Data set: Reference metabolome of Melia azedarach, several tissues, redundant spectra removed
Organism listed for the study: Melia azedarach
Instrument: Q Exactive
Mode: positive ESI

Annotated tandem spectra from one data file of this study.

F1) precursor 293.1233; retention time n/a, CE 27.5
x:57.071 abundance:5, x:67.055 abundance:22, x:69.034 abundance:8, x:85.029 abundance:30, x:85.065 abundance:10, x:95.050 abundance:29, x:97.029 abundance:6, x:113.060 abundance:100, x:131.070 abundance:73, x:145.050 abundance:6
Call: C12H21O8+; most likely C12H20O8 as [M+H]+. No structure assigned. Confidence 0.97.
Candidates for C12H20O8 [M+H]+, with the chance of each: CC1(C)COC(=O)C1OC1OC(CO)C(O)C(O)C1O (0.20); something else (0.80)
Peaks: 57.071 C4H9+; 67.055 C5H7+; 69.034 C4H5O+; 85.029 C4H5O2+; 85.065 C5H9O+; 95.050 C6H7O+; 97.029 C5H5O2+; 113.060 C6H9O2+; 131.070 C6H11O3+; 145.050 C6H9O4+

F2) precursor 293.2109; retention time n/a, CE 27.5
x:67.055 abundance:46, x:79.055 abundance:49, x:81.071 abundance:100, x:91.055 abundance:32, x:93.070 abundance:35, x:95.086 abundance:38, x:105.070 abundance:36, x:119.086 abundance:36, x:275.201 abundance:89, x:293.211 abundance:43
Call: Ion formula C18H29O3+; adduct and structure open. Likely class: Fatty Acyls. Confidence 1.00.
Peaks: 67.055 C5H7+; 79.055 C6H7+; 81.071 C6H9+; 91.055 C7H7+; 93.070 C7H9+; 95.086 C7H11+; 105.070 C8H9+; 119.086 C9H11+; 275.201 C18H27O2+ (loss of H2O); 293.211 C18H29O3+ precursor

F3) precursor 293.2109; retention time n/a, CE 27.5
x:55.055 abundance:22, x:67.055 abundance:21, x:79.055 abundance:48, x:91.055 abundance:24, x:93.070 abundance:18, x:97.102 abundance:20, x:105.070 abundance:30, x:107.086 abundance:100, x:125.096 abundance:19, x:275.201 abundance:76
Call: Ion formula C18H29O3+; adduct and structure open. Likely class: Fatty Acyls. Confidence 1.00.
Peaks: 55.055 C4H7+; 67.055 C5H7+; 79.055 C6H7+; 91.055 C7H7+; 93.070 C7H9+; 97.102 C7H13+; 105.070 C8H9+; 107.086 C8H11+; 125.096 C8H13O+; 275.201 C18H27O2+ (loss of H2O)

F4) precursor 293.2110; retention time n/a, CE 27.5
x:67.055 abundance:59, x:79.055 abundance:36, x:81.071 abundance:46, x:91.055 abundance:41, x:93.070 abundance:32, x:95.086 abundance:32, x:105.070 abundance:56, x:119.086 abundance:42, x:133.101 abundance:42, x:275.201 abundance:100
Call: Ion formula C18H29O3+; adduct and structure open. Confidence 1.00.
Peaks: 67.055 C5H7+; 79.055 C6H7+; 81.071 C6H9+; 91.055 C7H7+; 93.070 C7H9+; 95.086 C7H11+; 105.070 C8H9+; 119.086 C9H11+; 133.101 C10H13+; 275.201 C18H27O2+ (loss of H2O)

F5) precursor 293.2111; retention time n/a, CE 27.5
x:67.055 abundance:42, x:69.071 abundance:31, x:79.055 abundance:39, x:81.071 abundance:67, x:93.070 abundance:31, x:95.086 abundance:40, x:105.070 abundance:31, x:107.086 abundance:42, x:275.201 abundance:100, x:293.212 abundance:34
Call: Ion formula C18H29O3+; adduct and structure open. Confidence 1.00.
Peaks: 67.055 C5H7+; 69.071 C5H9+; 79.055 C6H7+; 81.071 C6H9+; 93.070 C7H9+; 95.086 C7H11+; 105.070 C8H9+; 107.086 C8H11+; 275.201 C18H27O2+ (loss of H2O); 293.212 C18H29O3+ precursor

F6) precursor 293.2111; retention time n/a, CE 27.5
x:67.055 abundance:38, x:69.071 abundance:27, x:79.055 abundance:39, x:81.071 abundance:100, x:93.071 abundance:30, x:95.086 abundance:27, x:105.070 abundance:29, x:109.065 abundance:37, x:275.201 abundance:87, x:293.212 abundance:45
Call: Ion formula C18H29O3+; adduct and structure open. Likely class: Fatty Acyls. Confidence 1.00.
Peaks: 67.055 C5H7+; 69.071 C5H9+; 79.055 C6H7+; 81.071 C6H9+; 93.071 C7H9+; 95.086 C7H11+; 105.070 C8H9+; 109.065 C7H9O+; 275.201 C18H27O2+ (loss of H2O); 293.212 C18H29O3+ precursor

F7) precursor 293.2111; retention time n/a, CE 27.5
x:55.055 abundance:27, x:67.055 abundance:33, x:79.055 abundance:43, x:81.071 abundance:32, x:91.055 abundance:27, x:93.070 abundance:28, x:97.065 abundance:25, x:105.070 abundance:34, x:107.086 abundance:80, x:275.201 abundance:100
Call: Ion formula C18H29O3+; adduct and structure open. Likely class: Fatty Acyls. Confidence 1.00.
Peaks: 55.055 C4H7+; 67.055 C5H7+; 79.055 C6H7+; 81.071 C6H9+; 91.055 C7H7+; 93.070 C7H9+; 97.065 C6H9O+; 105.070 C8H9+; 107.086 C8H11+; 275.201 C18H27O2+ (loss of H2O)

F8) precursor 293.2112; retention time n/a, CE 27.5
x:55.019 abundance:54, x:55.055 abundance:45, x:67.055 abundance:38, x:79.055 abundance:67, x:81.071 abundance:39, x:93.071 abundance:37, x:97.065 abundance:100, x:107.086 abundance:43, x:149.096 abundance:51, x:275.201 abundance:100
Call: Ion formula C18H29O3+; adduct and structure open. Confidence 1.00.
Peaks: 55.019 C3H3O+; 55.055 C4H7+; 67.055 C5H7+; 79.055 C6H7+; 81.071 C6H9+; 93.071 C7H9+; 97.065 C6H9O+; 107.086 C8H11+; 149.096 C10H13O+; 275.201 C18H27O2+ (loss of H2O)

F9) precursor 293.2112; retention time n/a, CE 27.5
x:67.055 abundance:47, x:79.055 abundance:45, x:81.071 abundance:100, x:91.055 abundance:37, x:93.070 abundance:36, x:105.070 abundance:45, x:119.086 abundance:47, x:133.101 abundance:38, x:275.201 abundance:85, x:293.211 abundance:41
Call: Ion formula C18H29O3+; adduct and structure open. Confidence 1.00.
Peaks: 67.055 C5H7+; 79.055 C6H7+; 81.071 C6H9+; 91.055 C7H7+; 93.070 C7H9+; 105.070 C8H9+; 119.086 C9H11+; 133.101 C10H13+; 275.201 C18H27O2+ (loss of H2O); 293.211 C18H29O3+ precursor

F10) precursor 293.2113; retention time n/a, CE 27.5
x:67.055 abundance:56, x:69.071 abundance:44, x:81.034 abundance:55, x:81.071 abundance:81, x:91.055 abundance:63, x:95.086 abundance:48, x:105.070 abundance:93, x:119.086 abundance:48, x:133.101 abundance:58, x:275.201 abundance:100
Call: Ion formula C18H29O3+; adduct and structure open. Likely class: Fatty Acyls. Confidence 1.00.
Peaks: 67.055 C5H7+; 69.071 C5H9+; 81.034 C5H5O+; 81.071 C6H9+; 91.055 C7H7+; 95.086 C7H11+; 105.070 C8H9+; 119.086 C9H11+; 133.101 C10H13+; 275.201 C18H27O2+ (loss of H2O)

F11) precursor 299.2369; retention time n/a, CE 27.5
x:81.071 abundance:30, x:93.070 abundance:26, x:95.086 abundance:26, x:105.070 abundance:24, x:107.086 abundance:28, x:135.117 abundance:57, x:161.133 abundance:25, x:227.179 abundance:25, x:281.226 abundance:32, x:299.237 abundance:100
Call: Ion formula C21H31O+; adduct and structure open. Confidence 1.00.
Peaks: 81.071 C6H9+; 93.070 C7H9+; 95.086 C7H11+; 105.070 C8H9+; 107.086 C8H11+; 135.117 C10H15+; 161.133 C12H17+; 227.179 C17H23+ (loss of C4H8O); 281.226 C21H29+ (loss of H2O); 299.237 C21H31O+ precursor

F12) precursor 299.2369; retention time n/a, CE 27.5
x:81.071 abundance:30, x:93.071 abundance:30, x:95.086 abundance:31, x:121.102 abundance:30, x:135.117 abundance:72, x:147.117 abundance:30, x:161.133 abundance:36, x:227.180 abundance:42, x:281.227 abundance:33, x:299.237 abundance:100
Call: Ion formula C21H31O+; adduct and structure open. Confidence 1.00.
Peaks: 81.071 C6H9+; 93.071 C7H9+; 95.086 C7H11+; 121.102 C9H13+; 135.117 C10H15+; 147.117 C11H15+; 161.133 C12H17+; 227.180 C17H23+ (loss of C4H8O); 281.227 C21H29+ (loss of H2O); 299.237 C21H31O+ precursor

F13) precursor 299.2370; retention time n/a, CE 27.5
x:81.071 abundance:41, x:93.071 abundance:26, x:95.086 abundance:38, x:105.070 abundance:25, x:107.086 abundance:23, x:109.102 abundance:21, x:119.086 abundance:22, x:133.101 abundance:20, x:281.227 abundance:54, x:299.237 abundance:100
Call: Ion formula C21H31O+; adduct and structure open. Likely class: Steroids and steroid derivatives. Confidence 1.00.
Peaks: 81.071 C6H9+; 93.071 C7H9+; 95.086 C7H11+; 105.070 C8H9+; 107.086 C8H11+; 109.102 C8H13+; 119.086 C9H11+; 133.101 C10H13+; 281.227 C21H29+ (loss of H2O); 299.237 C21H31O+ precursor

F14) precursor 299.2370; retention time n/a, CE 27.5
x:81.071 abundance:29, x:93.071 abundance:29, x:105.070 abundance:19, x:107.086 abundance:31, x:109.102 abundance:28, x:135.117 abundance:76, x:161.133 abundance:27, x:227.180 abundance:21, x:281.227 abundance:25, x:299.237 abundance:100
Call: Ion formula C21H31O+; adduct and structure open. Confidence 1.00.
Peaks: 81.071 C6H9+; 93.071 C7H9+; 105.070 C8H9+; 107.086 C8H11+; 109.102 C8H13+; 135.117 C10H15+; 161.133 C12H17+; 227.180 C17H23+ (loss of C4H8O); 281.227 C21H29+ (loss of H2O); 299.237 C21H31O+ precursor

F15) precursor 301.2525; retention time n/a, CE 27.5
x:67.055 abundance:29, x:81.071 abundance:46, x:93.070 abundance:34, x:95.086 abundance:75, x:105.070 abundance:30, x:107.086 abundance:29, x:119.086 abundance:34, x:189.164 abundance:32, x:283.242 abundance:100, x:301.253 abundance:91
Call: Ion formula C21H33O+; adduct and structure open. Likely class: Steroids and steroid derivatives. Confidence 1.00.
Peaks: 67.055 C5H7+; 81.071 C6H9+; 93.070 C7H9+; 95.086 C7H11+; 105.070 C8H9+; 107.086 C8H11+; 119.086 C9H11+; 189.164 C14H21+; 283.242 C21H31+ (loss of H2O); 301.253 C21H33O+ precursor

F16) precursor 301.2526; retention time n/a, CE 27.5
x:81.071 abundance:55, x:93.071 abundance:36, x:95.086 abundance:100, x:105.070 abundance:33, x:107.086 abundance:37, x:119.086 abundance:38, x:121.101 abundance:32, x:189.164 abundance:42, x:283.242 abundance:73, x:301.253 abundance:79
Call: Ion formula C21H33O+; adduct and structure open. Likely class: Steroids and steroid derivatives. Confidence 1.00.
Peaks: 81.071 C6H9+; 93.071 C7H9+; 95.086 C7H11+; 105.070 C8H9+; 107.086 C8H11+; 119.086 C9H11+; 121.101 C9H13+; 189.164 C14H21+; 283.242 C21H31+ (loss of H2O); 301.253 C21H33O+ precursor

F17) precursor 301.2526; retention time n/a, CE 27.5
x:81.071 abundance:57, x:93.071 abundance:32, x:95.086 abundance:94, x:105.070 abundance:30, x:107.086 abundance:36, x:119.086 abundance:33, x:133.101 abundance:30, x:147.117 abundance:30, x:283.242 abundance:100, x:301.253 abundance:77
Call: Ion formula C21H33O+; adduct and structure open. Confidence 1.00.
Peaks: 81.071 C6H9+; 93.071 C7H9+; 95.086 C7H11+; 105.070 C8H9+; 107.086 C8H11+; 119.086 C9H11+; 133.101 C10H13+; 147.117 C11H15+; 283.242 C21H31+ (loss of H2O); 301.253 C21H33O+ precursor

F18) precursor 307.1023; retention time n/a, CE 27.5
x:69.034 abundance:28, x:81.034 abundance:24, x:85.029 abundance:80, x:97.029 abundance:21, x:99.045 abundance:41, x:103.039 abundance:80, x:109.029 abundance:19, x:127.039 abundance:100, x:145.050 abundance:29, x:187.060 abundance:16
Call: Ion formula C12H19O9+; adduct and structure open. Confidence 1.00.
Peaks: 69.034 C4H5O+; 81.034 C5H5O+; 85.029 C4H5O2+; 97.029 C5H5O2+; 99.045 C5H7O2+; 103.039 C4H7O3+; 109.029 C6H5O2+; 127.039 C6H7O3+; 145.050 C6H9O4+; 187.060 C8H11O5+

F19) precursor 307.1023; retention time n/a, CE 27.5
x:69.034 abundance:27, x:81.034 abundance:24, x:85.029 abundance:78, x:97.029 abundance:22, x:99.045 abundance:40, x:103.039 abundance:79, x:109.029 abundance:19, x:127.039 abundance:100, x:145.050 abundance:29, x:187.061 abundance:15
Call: Ion formula C12H19O9+; adduct and structure open. Confidence 1.00.
Peaks: 69.034 C4H5O+; 81.034 C5H5O+; 85.029 C4H5O2+; 97.029 C5H5O2+; 99.045 C5H7O2+; 103.039 C4H7O3+; 109.029 C6H5O2+; 127.039 C6H7O3+; 145.050 C6H9O4+; 187.061 C8H11O5+

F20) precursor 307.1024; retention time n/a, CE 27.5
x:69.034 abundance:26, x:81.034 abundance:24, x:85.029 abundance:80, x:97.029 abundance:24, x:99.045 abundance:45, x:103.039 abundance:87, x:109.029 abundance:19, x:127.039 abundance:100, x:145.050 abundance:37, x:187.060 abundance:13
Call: Ion formula C12H19O9+; adduct and structure open. Confidence 1.00.
Peaks: 69.034 C4H5O+; 81.034 C5H5O+; 85.029 C4H5O2+; 97.029 C5H5O2+; 99.045 C5H7O2+; 103.039 C4H7O3+; 109.029 C6H5O2+; 127.039 C6H7O3+; 145.050 C6H9O4+; 187.060 C8H11O5+

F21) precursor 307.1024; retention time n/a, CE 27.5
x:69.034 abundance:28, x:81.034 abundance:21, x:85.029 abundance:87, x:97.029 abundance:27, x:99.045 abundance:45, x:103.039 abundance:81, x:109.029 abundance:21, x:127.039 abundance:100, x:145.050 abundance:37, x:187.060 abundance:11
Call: Ion formula C12H19O9+; adduct and structure open. Confidence 1.00.
Peaks: 69.034 C4H5O+; 81.034 C5H5O+; 85.029 C4H5O2+; 97.029 C5H5O2+; 99.045 C5H7O2+; 103.039 C4H7O3+; 109.029 C6H5O2+; 127.039 C6H7O3+; 145.050 C6H9O4+; 187.060 C8H11O5+

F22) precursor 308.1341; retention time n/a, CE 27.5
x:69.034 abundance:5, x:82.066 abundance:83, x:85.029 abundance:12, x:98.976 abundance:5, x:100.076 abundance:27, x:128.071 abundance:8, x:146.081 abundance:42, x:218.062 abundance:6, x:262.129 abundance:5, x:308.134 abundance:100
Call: C12H22NO8+; most likely C12H21NO8 as [M+H]+. No structure assigned. Confidence 0.96.
Peaks: 69.034 C4H5O+; 82.066 C5H8N+; 85.029 C4H5O2+; 100.076 C5H10NO+; 128.071 C6H10NO2+; 146.081 C6H12NO3+; 262.129 C11H20NO6+ (loss of CH2O2); 308.134 C12H22NO8+ precursor

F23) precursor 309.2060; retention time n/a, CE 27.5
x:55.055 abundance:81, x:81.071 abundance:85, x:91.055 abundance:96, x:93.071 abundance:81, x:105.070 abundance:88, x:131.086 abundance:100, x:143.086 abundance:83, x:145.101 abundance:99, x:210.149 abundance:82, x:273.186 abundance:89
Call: Ion formula C18H29O4+; adduct and structure open. Confidence 0.98.
Peaks: 55.055 C4H7+; 81.071 C6H9+; 91.055 C7H7+; 93.071 C7H9+; 105.070 C8H9+; 131.086 C10H11+; 143.086 C11H11+; 145.101 C11H13+; 273.186 C18H25O2+ (loss of 2 H2O)

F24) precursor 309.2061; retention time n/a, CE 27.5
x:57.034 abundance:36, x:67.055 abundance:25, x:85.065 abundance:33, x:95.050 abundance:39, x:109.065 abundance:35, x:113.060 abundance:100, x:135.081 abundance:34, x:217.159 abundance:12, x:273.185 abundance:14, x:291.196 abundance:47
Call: Ion formula C18H29O4+; adduct and structure open. Confidence 0.97.
Candidates for C18H28O4 [M+H]+, with the chance of each: 9-L1-PhytoP (LMFA02030005), CCC1=C(C=CC(O)CCCCCCCC(=O)O)CCC1=O (0.11); something else (0.89)
Peaks: 57.034 C3H5O+; 67.055 C5H7+; 85.065 C5H9O+; 95.050 C6H7O+; 109.065 C7H9O+; 113.060 C6H9O2+; 135.081 C9H11O+; 217.159 C15H21O+ (loss of C3H8O3); 273.185 C18H25O2+ (loss of 2 H2O); 291.196 C18H27O3+ (loss of H2O)

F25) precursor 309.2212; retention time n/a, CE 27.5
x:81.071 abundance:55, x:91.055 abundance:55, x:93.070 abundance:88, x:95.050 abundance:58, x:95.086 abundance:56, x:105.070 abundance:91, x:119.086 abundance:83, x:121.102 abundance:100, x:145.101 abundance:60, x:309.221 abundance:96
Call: Ion formula C22H29O+; adduct and structure open. Confidence 0.97.
Peaks: 81.071 C6H9+; 91.055 C7H7+; 93.070 C7H9+; 95.050 C6H7O+; 95.086 C7H11+; 105.070 C8H9+; 119.086 C9H11+; 121.102 C9H13+; 145.101 C11H13+; 309.221 C22H29O+ precursor

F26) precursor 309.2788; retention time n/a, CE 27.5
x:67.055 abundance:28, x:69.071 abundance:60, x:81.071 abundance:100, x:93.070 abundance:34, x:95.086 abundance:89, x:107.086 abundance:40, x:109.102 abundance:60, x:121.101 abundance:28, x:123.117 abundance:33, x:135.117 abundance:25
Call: Ion formula C20H37O2+; adduct and structure open. Confidence 1.00.
Peaks: 67.055 C5H7+; 69.071 C5H9+; 81.071 C6H9+; 93.070 C7H9+; 95.086 C7H11+; 107.086 C8H11+; 109.102 C8H13+; 121.101 C9H13+; 123.117 C9H15+; 135.117 C10H15+

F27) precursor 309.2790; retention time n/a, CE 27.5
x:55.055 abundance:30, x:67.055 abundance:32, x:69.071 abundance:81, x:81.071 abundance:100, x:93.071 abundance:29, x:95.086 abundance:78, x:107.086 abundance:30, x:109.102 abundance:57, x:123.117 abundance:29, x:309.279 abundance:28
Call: Ion formula C20H37O2+; adduct and structure open. Confidence 1.00.
Peaks: 55.055 C4H7+; 67.055 C5H7+; 69.071 C5H9+; 81.071 C6H9+; 93.071 C7H9+; 95.086 C7H11+; 107.086 C8H11+; 109.102 C8H13+; 123.117 C9H15+; 309.279 C20H37O2+ precursor

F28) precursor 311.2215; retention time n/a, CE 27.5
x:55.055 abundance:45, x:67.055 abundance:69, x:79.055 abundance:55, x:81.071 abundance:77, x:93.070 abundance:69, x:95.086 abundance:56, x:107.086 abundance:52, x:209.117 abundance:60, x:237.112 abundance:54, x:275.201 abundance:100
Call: Ion formula C18H31O4+; adduct and structure open. Likely class: Fatty Acyls. Confidence 1.00.
Peaks: 55.055 C4H7+; 67.055 C5H7+; 79.055 C6H7+; 81.071 C6H9+; 93.070 C7H9+; 95.086 C7H11+; 107.086 C8H11+; 209.117 C12H17O3+; 275.201 C18H27O2+ (loss of 2 H2O)

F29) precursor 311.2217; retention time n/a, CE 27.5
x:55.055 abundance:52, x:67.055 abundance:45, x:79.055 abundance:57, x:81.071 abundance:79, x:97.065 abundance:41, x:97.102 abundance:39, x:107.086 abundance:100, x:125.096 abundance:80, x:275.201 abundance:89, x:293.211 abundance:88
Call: Ion formula C18H31O4+; adduct and structure open. Likely class: Fatty Acyls. Confidence 1.00.
Peaks: 55.055 C4H7+; 67.055 C5H7+; 79.055 C6H7+; 81.071 C6H9+; 97.065 C6H9O+; 97.102 C7H13+; 107.086 C8H11+; 125.096 C8H13O+; 275.201 C18H27O2+ (loss of 2 H2O); 293.211 C18H29O3+ (loss of H2O)

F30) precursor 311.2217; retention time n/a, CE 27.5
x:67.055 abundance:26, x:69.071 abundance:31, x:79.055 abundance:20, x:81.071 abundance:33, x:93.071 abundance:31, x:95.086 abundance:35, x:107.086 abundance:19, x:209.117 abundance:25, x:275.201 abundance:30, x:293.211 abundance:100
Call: Ion formula C18H31O4+; adduct and structure open. Confidence 0.99.
Peaks: 67.055 C5H7+; 69.071 C5H9+; 79.055 C6H7+; 81.071 C6H9+; 93.071 C7H9+; 95.086 C7H11+; 107.086 C8H11+; 209.117 C12H17O3+; 275.201 C18H27O2+ (loss of 2 H2O); 293.211 C18H29O3+ (loss of H2O)
